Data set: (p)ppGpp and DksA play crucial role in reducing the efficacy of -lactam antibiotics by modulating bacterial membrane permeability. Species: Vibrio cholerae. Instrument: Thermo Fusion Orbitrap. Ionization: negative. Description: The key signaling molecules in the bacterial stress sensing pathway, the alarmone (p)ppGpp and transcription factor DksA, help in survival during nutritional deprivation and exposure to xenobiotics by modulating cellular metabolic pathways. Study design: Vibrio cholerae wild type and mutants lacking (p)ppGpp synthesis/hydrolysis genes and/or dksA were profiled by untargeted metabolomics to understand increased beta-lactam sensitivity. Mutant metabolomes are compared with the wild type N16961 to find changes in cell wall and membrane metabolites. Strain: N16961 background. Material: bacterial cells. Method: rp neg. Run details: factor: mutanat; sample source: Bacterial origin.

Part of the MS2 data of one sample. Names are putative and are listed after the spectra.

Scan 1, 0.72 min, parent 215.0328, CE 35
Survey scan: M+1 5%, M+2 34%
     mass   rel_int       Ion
  59.0134        13 C2H3O2- (C3H9O5P lost)
  71.0134         9 C3H3O2- (C2H9O5P lost)
  78.9588       100 O3P- (C5H12O4 lost)
  87.0083        15 C3H3O3- (C2H9O4P lost)
  89.0240         5 C3H5O3- (C2H7O4P lost)
  96.9691        11 H2O4P- (C5H10O3 lost)
 116.9278         7
 125.8729        22
 140.0116        33
 141.0148         8
 152.9953        10 C3H6O5P- (C2H6O2 lost)
 161.9199         4
 215.0328         6 C5H12O7P- precursor
Scan 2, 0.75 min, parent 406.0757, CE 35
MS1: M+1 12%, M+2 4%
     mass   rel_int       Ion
  78.9588        37    O3P-
  87.0083         1
  96.9693       100  H2O4P-
 101.0240         1
 110.9847         1
 138.9798         7 C2H4O5P-
 168.9905         5 C3H6O6P-
 185.0216         2
 186.8652         1
 199.0011         6 C4H8O7P-
 241.0120         4
 259.0223        75 C6H12O9P- (C5H9NO4 lost)
 260.0256         2
 260.9016         1
 333.9310         2
Scan 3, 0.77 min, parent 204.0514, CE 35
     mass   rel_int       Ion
  54.8950         1
  55.9082         1
  71.0136        13 C3H3O2- (C4H7NO4 lost)
  85.9308         1
  86.1029         1
  88.0401        80 C3H6NO2- (C4H4O4 lost)
 100.0401         8 C4H6NO2- (C3H4O4 lost)
 102.0558        65 C4H8NO2- (C3H2O4 lost)
 115.0035        16 C4H3O4- (C3H7NO2 lost)
 116.0712         4 C5H10NO2- (C2O4 lost)
 117.8923         1
 123.8776         7
 128.0350        53 C5H6NO3- (C2H4O3 lost)
 132.0299        11 C4H6NO4- (C3H4O2 lost)
 140.0324         2
 146.0456       100 C5H8NO4- (C2H2O2 lost)
 157.0900         1
 158.8452         2
 160.0609         2
 166.8327        11
 168.0276        21
 204.0512         7 C7H10NO6- precursor
Scan 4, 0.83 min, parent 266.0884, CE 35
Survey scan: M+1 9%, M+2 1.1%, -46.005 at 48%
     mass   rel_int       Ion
  55.0185         2  C3H3O-
  58.0294         4 C2H4NO-
  59.0136       100 C2H3O2-
  60.0168         2
  71.0135        13 C3H3O2- (C6H13NO6 lost)
  73.8867         2
  74.9905         6
  77.8720         2
  83.0134         7 C4H3O2- (C5H13NO6 lost)
  89.0242        25 C3H5O3- (C6H11NO5 lost)
  96.9694         2
 100.0401        38 C4H6NO2- (C5H10O6 lost)
 101.0241        52 C4H5O3- (C5H11NO5 lost)
 105.0011         2
 119.0347        45 C4H7O4- (C5H9NO4 lost)
 125.8729        12
 134.0278        10
 142.0505         7 C6H8NO3- (C3H8O5 lost)
 162.8385         4
 176.0380         2
 184.8750         2
 219.8452        16
Scan 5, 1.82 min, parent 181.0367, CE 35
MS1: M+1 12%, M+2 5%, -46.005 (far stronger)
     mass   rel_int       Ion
  65.0142         4
  66.0093         2
  92.0251        54 C4H2N3- (C2H3NO3 lost)
  92.9196         2
  92.9934         2
 112.9851         3
 133.0152         1
 135.0309       100 C5H3N4O- (CH2O2 lost)
 136.9832         2
Scan 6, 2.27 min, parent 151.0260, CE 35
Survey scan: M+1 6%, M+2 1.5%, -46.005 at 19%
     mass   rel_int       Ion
  57.9526         9
  99.9674         9
 100.9775        10
 108.0201        75 C4H2N3O- (HNCO lost)
 151.0259       100 C5H3N4O2- precursor
Scan 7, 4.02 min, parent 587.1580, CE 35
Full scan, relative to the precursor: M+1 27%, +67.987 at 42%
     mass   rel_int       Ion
  70.0307        34 C3H4NO-
 120.9301        29
 148.8230        34
 150.0416       100
 215.0020        34
 249.9011        27
 282.0846        80
 343.9563        36
 421.0483        34
 456.1431        36
 457.0090        38
 461.0197        38
Scan 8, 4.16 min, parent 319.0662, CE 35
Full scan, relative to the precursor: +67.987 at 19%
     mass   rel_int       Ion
  61.9881        81
  70.9177        10
  87.0537         9
 118.0594        11
 135.0310       100 C5H3N4O- (C6H9NaO5 lost)
 136.8940        13
 178.1672        12
 251.0787        98 C10H11N4O4- (CHNaO2 lost)
 287.1304         9
 314.3522        11
Scan 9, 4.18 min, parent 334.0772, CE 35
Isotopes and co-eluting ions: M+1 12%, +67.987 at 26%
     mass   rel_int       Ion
  61.9880       100
  71.0462        20
  94.8560        21
 102.1105        20
 129.9753        44 CHNNaO5-
 139.0534        17
 146.8840        19
 150.0418        20 C5H4N5O- (C6H9NaO5 lost)
 150.8578        19
 164.0675        18 C4H10N3O4- (C7H3N2NaO2 lost)
 202.9125        20
 244.1301        20
 266.0896        46 C10H12N5O4- (CHNaO2 lost)
 275.7855        21
 275.8027        22
Scan 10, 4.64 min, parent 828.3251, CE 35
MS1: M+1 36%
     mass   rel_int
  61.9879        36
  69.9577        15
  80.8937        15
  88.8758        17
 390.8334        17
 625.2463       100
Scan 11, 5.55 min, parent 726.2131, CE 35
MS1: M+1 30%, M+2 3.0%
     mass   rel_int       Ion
  52.9772        10
  54.0063         8
  61.9880        19
  91.9479         9
 106.8508         8
 114.1164         9
 117.9934         9
 128.0350        61 C5H6NO3-
 146.0453        29 C5H8NO4-
 154.8616         9
 164.0351        51 C8H6NO3-
 173.8588         8
 174.0414        18
 175.1623         9
 209.7937         9
 231.0773        12 C12H11N2O3-
 339.0843       100 C15H11N6O4-
 450.1158        79
 518.7222         9
 546.7793         9
 547.3959        13
 597.1678        14 C25H25N8O10- (C5H7NO3 lost)
 617.2388        14
 708.1980        15
 726.2118        80 C30H32N9O13- precursor
Scan 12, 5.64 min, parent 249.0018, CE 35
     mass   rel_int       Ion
  73.9907         7
  78.0430         6
  92.9197        10
 112.9852       100 C2H2NaO4- (C7H4O3 lost)
 127.8930         6
 136.9090         9
 223.1572         6
Scan 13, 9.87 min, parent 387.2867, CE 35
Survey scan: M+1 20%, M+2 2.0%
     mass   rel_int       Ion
  61.9878         6
  87.0427         7
  89.0242         8 C3H5O3-
 102.0558       100 C4H8NO2-
 136.8941         9
 216.9890         8
 222.9983         7
 283.2313         6
 283.2755        15 C17H35N2O- (C3H4O4 lost)
 309.0338         6
 357.4371         7
Scan 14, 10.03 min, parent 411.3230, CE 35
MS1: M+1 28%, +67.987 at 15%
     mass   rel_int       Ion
  58.0294         6 C2H4NO-
  61.9880         9
  77.9276         6
 131.0823       100 C5H11N2O2-
 173.0927        18 C7H13N2O3-
 207.1671         7
 229.0109         6
 304.9826         9
 342.2192         7
 411.3225        32 C23H43N2O4- precursor
Scan 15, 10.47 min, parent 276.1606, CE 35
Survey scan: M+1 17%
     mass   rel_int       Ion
  56.0622         1
  79.9568         1
  97.9660         1
 106.9857         1
 192.9893         6
 200.1354         1
 205.1230         1 C13H17O2- (C3H5NO lost)
 205.1589         1 C14H21O- (C2HNO2 lost)
 207.1702         1
 220.1464         2 C14H20O2-•
 228.1514         1
 229.1599         4
 230.1548         1 C15H20NO- (CH2O2 lost)
 231.1389         2 C15H19O2- (CH3NO lost)
 233.1546        17 C15H21O2- (HNCO lost)
 246.1630         1
 260.1296         1
 261.1369         1
 268.7429         1
 276.1603       100 C16H22NO3- precursor
Scan 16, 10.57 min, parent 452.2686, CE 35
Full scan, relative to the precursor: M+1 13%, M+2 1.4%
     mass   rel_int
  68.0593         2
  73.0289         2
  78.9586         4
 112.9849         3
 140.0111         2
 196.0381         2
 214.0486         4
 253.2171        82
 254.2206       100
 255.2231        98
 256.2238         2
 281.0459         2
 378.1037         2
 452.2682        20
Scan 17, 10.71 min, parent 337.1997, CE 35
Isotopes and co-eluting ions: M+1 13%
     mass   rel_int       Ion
  59.0136        81 C2H3O2-
  96.9592         8
 108.9904        11 C3H2NaO3-
 116.9953         7
 154.8464         7
 155.8346         6
 204.9893         8
 232.9840        11
 269.2118       100 C16H29O3- (CHNaO2 lost)
 289.2998         6
 293.2845        33
 337.2048        29
Scan 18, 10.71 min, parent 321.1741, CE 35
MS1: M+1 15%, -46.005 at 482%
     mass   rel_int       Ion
  59.0725         3
  71.0133         3
  80.9649       100   HO3S-
  92.0552         3
 168.9118         3
 216.9892         4
 236.9949         4
 302.8031         3
 321.1741        22 C15H29O5S- precursor
Scan 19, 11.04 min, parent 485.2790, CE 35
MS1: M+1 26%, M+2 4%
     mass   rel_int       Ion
  53.0628         1
  54.0480         1
  79.9569         3
  95.8990         1
  96.9598        25   HO4S-
 122.9752         3 C2H3O4S-
 218.2150         1
 265.1083         1
 290.8862         1
 298.1024         1
 325.1853         1
 340.9818         2
 443.8206         1
 485.2787       100 C22H45O9S- precursor
Scan 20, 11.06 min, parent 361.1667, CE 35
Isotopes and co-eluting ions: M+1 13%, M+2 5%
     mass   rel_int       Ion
  58.9144         2
  79.0417         2
  96.9598        46   HO4S-
 128.9663         2
 293.1790       100 C14H29O4S- (CHNaO2 lost)
 294.1818         4
 329.6552         2
Scan 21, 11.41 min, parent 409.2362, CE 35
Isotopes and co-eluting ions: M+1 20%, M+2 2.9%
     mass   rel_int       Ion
  78.9588        38    O3P-
  96.9693         4
 150.9799         2
 152.9955       100 C3H6O5P-
 171.0060         2
 255.2338         3
 304.9838         2
 341.1994         1
 409.2358        14 C19H38O7P- precursor

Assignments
1 (215.0328): Likely formula C5H13O7P ([M-H]-, ion C5H12O7P-). Confidence 0.97.
Structure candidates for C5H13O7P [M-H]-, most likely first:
0.30 2-C-Methylerythritol 4-phosphate, CC(O)(CO)C(O)COP(=O)(O)O
0.08 1-hydroxy-pentane-3,4-diol-5-phosphate, O=P(O)(O)OCC(O)C(O)CCO
0.07 [2-hydroxy-3-(2-hydroxyethoxy)propyl] dihydrogen phosphate, O=P(O)(O)OCC(O)COCCO
0.05 2,3-dihydroxypropyl 2-hydroxyethyl hydrogen phosphate, O=P(O)(OCCO)OCC(O)CO
0.50 none of these
2 (406.0757): Composition C11H21NO13P-; not identified further.
3 (204.0514): Likely formula C7H11NO6 ([M-H]-, ion C7H10NO6-). Class: Carboxylic acids and derivatives. Confidence 0.99.
Structure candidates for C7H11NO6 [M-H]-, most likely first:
0.07 N-(2-Carboxyethyl)iminodiacetic acid, O=C(O)CCN(CC(=O)O)CC(=O)O
0.06 2-[bis(carboxymethyl)amino]propanoic acid, CC(C(=O)O)N(CC(=O)O)CC(=O)O
0.06 2-[(2-hydroxyacetyl)amino]pentanedioic acid, O=C(O)CCC(NC(=O)CO)C(=O)O (in silico)
0.04 4-amino-5-(carboxymethoxy)-5-oxopentanoic acid, NC(CCC(=O)O)C(=O)OCC(=O)O
0.77 none of these
4 (266.0884): [M+HCOO]-, C8H15NO6, CC(O)=NC1C(O)OC(CO)C(O)C1O, N-acetylglucosamine [level 2] Ambiguous: N-Acetyl-D-Mannosamine (CC(=O)NC(C=O)C(O)C(O)C(O)CO) fits too.
5 (181.0367): Composition C6H5N4O3-; not identified further.
6 (151.0260): Composition C5H3N4O2-; not identified further.
7 (587.1580): Composition C20H24N10NaO10-; not identified further. Another ion of the same compound would help confirm this.
8 (319.0662): Composition C11H12N4NaO6-; not identified further. Class: Purine nucleosides. Another ion of the same compound would help confirm this. Confidence 0.98.
9 (334.0772): Composition C11H13N5NaO6-; not identified further. Another ion of the same compound would help confirm this. Confidence 0.96.
10 (828.3251): Composition C32H51N7NaO17-; not identified further. Another ion of the same compound would help confirm this.
11 (726.2131): Composition C30H32N9O13-; not identified further. Class: Carboxylic acids and derivatives. Confidence 0.96.
12 (249.0018): Likely formula C9H8O7 ([M+Na-2H]-, ion C9H6NaO7-). Another ion of the same compound would help confirm this.
13 (387.2867): Composition C20H39N2O5-; not identified further.
Structure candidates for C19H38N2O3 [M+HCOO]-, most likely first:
0.17 Lauramidopropyl betaine, CCCCCCCCCCCC(=O)NCCC[N+](C)(C)CC(=O)[O-]
0.83 none of these
14 (411.3230): Likely formula C23H44N2O4 ([M-H]-, ion C23H43N2O4-). Confidence 0.96.
15 (276.1606): Composition C16H22NO3-; not identified further. Class: Benzene and substituted derivatives.
16 (452.2686): No annotation.
17 (337.1997): Composition C17H30NaO5-; not identified further. Another ion of the same compound would help confirm this.
18 (321.1741): Composition C15H29O5S-; not identified further. Class: Fatty Acyls. Confidence 1.00.
19 (485.2790): Likely formula C22H46O9S ([M-H]-, ion C22H45O9S-). Class: Organic sulfuric acids and derivatives. Confidence 0.96.
Structure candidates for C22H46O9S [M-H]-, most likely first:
0.51 C12-alkyl-5-ethoxy-sulfate, CCCCCCCCCCCCOCCOCCOCCOCCOCCOS(=O)(=O)O
0.49 none of these
20 (361.1667): Likely formula C14H30O4S ([M-H+HCOONa]-, ion C15H30NaO6S-). Class: Organic sulfuric acids and derivatives. Another ion of the same compound would help confirm this. Confidence 0.92.
21 (409.2362): Composition C19H38O7P-; not identified further. Class: Glycerophospholipids. May be an in-source fragment.
